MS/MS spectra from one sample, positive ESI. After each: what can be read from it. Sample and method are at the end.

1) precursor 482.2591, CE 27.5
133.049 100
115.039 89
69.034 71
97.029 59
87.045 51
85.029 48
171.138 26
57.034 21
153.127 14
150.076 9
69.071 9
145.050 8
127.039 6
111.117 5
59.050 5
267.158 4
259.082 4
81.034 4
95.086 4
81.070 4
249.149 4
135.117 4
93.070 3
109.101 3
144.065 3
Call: Likely formula C21H36O11 ([M+NH4]+, ion C21H40NO11+). Estimated probability 0.94.

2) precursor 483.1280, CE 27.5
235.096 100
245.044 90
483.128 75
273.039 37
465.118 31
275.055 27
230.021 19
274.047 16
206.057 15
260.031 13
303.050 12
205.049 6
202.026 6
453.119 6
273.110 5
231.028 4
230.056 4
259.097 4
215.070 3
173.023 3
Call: Level 4: C25H23O10+.

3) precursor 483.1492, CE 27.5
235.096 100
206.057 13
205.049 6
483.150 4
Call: The ion is C22H27O12+. Estimated probability 0.99.

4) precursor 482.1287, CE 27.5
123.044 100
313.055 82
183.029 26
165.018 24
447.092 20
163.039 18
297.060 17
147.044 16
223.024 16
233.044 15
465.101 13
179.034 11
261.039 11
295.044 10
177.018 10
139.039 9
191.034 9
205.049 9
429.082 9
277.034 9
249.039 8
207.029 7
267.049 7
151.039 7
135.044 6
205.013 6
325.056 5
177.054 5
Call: Likely formula C21H20O12 ([M+NH4]+, ion C21H24NO12+). Estimated probability 0.93.

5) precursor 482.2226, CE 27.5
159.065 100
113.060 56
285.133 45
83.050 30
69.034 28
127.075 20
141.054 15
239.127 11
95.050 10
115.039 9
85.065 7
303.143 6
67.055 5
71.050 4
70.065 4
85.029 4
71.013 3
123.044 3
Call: Ion C20H36NO12+; neutral C20H32O12, RDBE 5; structure open.

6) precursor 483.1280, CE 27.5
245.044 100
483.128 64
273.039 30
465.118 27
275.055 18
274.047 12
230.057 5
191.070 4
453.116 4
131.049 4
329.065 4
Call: The ion is C25H23O10+. Class: Benzodioxanes. Estimated probability 1.00.

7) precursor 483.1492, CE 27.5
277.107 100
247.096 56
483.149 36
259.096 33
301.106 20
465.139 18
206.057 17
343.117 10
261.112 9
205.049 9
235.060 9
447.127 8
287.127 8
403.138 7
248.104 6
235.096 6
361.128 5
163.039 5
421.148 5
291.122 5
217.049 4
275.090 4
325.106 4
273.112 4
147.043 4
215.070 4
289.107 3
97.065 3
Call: Likely formula C22H26O12 ([M+H]+, ion C22H27O12+). Class: Organooxygen compounds. Estimated probability 0.98.

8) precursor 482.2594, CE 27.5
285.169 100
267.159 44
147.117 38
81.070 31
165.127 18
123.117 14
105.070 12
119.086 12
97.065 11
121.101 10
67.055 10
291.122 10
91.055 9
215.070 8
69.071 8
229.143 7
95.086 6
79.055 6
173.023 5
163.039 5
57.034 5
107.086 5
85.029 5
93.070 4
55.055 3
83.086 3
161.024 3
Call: Likely formula C21H36O11 ([M+NH4]+, ion C21H40NO11+). Estimated probability 0.93.

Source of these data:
Species named by the depositors: Hypericum longistylum
MS platform: Q Exactive
Title: Reference metabolome of Hypericum longistylum, several tissues, redundant spectra removed
